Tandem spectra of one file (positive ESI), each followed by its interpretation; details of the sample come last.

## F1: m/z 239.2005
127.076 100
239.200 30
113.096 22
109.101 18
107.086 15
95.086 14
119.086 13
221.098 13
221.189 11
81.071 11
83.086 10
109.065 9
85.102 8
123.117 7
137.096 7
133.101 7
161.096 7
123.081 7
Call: Composition C15H27O2+; not identified further. RT = 9.8 min.
Peak formulas, by exact mass: 81.071 = C6H9+ (loss of C9H18O2); 83.086 = C6H11+ (loss of C9H16O2); 85.102 = C6H13+ (loss of C9H14O2); 95.086 = C7H11+ (loss of C8H16O2); 107.086 = C8H11+ (loss of C7H16O2); 109.065 = C7H9O+ (loss of C8H18O); 109.101 = C8H13+ (loss of C7H14O2); 113.096 = C7H13O+ (loss of C8H14O); 119.086 = C9H11+ (loss of C6H16O2); 123.081 = C8H11O+ (loss of C7H16O); 123.117 = C9H15+ (loss of C6H12O2); 127.076 = C7H11O2+ (loss of C8H16); 137.096 = C9H13O+ (loss of C6H14O); 239.200 = C15H27O2+ precursor

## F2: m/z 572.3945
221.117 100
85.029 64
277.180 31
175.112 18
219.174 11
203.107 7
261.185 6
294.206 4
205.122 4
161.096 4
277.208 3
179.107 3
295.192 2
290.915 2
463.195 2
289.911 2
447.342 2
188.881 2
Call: Composition C34H54NO6+; not identified further. RT = 11.2 min.
Peak formulas, by exact mass: 85.029 = C4H5O2+; 175.112 = C12H15O+; 203.107 = C13H15O2+; 219.174 = C15H23O+; 221.117 = C13H17O3+; 277.180 = C17H25O3+
Ranked candidates for C34H50O6 [M+NH4]+: 0.18 CC(C)(C)c1cc(CCC(=O)OOC(=O)CCc2cc(C(C)(C)C)c(O)c(C(C)(C)C)c2)cc(C(C)(C)C)c1O; 0.82 none of these

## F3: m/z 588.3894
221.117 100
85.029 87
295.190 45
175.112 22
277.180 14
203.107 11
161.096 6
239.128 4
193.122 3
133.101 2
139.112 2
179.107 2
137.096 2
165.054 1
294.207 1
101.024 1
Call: Precursor ion composition C34H54NO7+; no structure assigned. RT = 11.0 min.
Peak formulas, by exact mass: 85.029 = C4H5O2+; 161.096 = C11H13O+; 175.112 = C12H15O+; 203.107 = C13H15O2+; 221.117 = C13H17O3+; 239.128 = C13H19O4+; 277.180 = C17H25O3+; 295.190 = C17H27O4+

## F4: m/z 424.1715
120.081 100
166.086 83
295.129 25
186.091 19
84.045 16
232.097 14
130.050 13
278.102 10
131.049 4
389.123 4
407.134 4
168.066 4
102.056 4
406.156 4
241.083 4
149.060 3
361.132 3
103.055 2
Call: Ion C19H26N3O8+, likely [M+H]+ of C19H25N3O8; structure open. Likely class: Carboxylic acids and derivatives. RT = 3.4 min.
Peak formulas, by exact mass: 84.045 = C4H6NO+; 120.081 = C8H10N+; 130.050 = C5H8NO3+; 131.049 = C9H7O+; 166.086 = C9H12NO2+; 186.091 = C12H12NO+; 232.097 = C13H14NO3+ (loss of C6H12N2O5); 278.102 = C14H16NO5+ (loss of C5H10N2O3); 295.129 = C14H19N2O5+ (loss of C5H7NO3)
Ranked candidates for C19H25N3O8 [M+H]+: 0.17 NC(CCC(=O)NC(CCC(=O)NC(Cc1ccccc1)C(=O)O)C(=O)O)C(=O)O (in silico); 0.03 NC(CCC(=O)NC(CCC(=O)O)C(=O)NC(Cc1ccccc1)C(=O)O)C(=O)O (in silico); 0.80 none of these

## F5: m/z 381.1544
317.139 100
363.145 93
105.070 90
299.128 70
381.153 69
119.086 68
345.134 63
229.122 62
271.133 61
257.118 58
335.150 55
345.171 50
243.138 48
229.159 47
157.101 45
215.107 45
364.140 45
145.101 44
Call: Not annotated. RT = 5.2 min

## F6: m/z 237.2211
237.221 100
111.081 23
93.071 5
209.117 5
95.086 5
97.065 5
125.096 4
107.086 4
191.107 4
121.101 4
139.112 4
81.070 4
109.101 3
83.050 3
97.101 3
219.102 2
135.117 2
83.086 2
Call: Ion C16H29O+, likely [M+H]+ of C16H28O; structure open. RT = 11.1 min.
Peak formulas, by exact mass: 81.070 = C6H9+ (loss of C10H20O); 83.050 = C5H7O+ (loss of C11H22); 83.086 = C6H11+ (loss of C10H18O); 93.071 = C7H9+ (loss of C9H20O); 95.086 = C7H11+ (loss of C9H18O); 97.065 = C6H9O+ (loss of C10H20); 97.101 = C7H13+ (loss of C9H16O); 107.086 = C8H11+ (loss of C8H18O); 109.101 = C8H13+ (loss of C8H16O); 111.081 = C7H11O+ (loss of C9H18); 121.101 = C9H13+ (loss of C7H16O); 125.096 = C8H13O+ (loss of C8H16); 135.117 = C10H15+ (loss of C6H14O); 139.112 = C9H15O+ (loss of C7H14); 237.221 = C16H29O+ precursor

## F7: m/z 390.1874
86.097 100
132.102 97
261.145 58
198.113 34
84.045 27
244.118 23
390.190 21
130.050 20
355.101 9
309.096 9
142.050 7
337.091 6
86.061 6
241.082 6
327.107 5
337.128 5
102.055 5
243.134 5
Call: Ion C16H28N3O8+, likely [M+H]+ of C16H27N3O8; structure open. Likely class: Carboxylic acids and derivatives. RT = 3.0 min.
Peak formulas, by exact mass: 84.045 = C4H6NO+; 86.061 = C4H8NO+; 86.097 = C5H12N+; 102.055 = C4H8NO2+; 130.050 = C5H8NO3+; 132.102 = C6H14NO2+; 142.050 = C6H8NO3+; 198.113 = C10H16NO3+ (loss of C6H12N2O5); 241.082 = C10H13N2O5+ (loss of C6H15NO3); 243.134 = C11H19N2O4+ (loss of C5H9NO4); 244.118 = C11H18NO5+ (loss of C5H10N2O3); 261.145 = C11H21N2O5+ (loss of C5H7NO3); 390.190 = C16H28N3O8+ precursor
Ranked candidates for C16H27N3O8 [M+H]+: 0.19 CC(C)CC(NC(=O)CCC(NC(=O)CCC(N)C(=O)O)C(=O)O)C(=O)O (in silico); 0.81 none of these

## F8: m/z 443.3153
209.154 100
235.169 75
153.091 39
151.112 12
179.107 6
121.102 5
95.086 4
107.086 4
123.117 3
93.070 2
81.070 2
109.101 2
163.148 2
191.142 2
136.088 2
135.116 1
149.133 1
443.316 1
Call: Composition C28H43O4+; not identified further. RT = 11.2 min.
Peak formulas, by exact mass: 95.086 = C7H11+; 107.086 = C8H11+; 121.102 = C9H13+; 151.112 = C10H15O+; 153.091 = C9H13O2+; 179.107 = C11H15O2+; 209.154 = C13H21O2+; 235.169 = C15H23O2+; 443.316 = C28H43O4+ precursor

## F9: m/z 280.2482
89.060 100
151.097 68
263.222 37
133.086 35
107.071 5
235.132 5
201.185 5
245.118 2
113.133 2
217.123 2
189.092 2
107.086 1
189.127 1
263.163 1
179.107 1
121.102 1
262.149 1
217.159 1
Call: Ion C14H34NO4+, likely [M+NH4]+ of C14H30O4; structure open. Likely class: Organooxygen compounds. RT = 9.6 min.
Peak formulas, by exact mass: 107.071 = C4H11O3+ (loss of C10H23NO); 151.097 = C6H15O4+ (loss of C8H19N); 201.185 = C12H25O2+ (loss of C2H9NO2); 263.222 = C14H31O4+ (loss of NH3)
Ranked candidates for C14H30O4 [M+NH4]+: 0.43 2-[2-(2-octoxyethoxy)ethoxy]ethanol, CCCCCCCCOCCOCCOCCO; 0.57 none of these

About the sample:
Source given for the study: environmental samples
MS platform: Q Exactive
Study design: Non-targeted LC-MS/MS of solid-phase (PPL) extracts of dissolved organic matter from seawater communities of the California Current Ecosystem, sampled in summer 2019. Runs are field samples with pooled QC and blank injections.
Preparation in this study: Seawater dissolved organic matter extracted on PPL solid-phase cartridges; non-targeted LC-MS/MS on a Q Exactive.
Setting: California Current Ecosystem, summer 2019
Extract: PPL solid-phase extraction
Material: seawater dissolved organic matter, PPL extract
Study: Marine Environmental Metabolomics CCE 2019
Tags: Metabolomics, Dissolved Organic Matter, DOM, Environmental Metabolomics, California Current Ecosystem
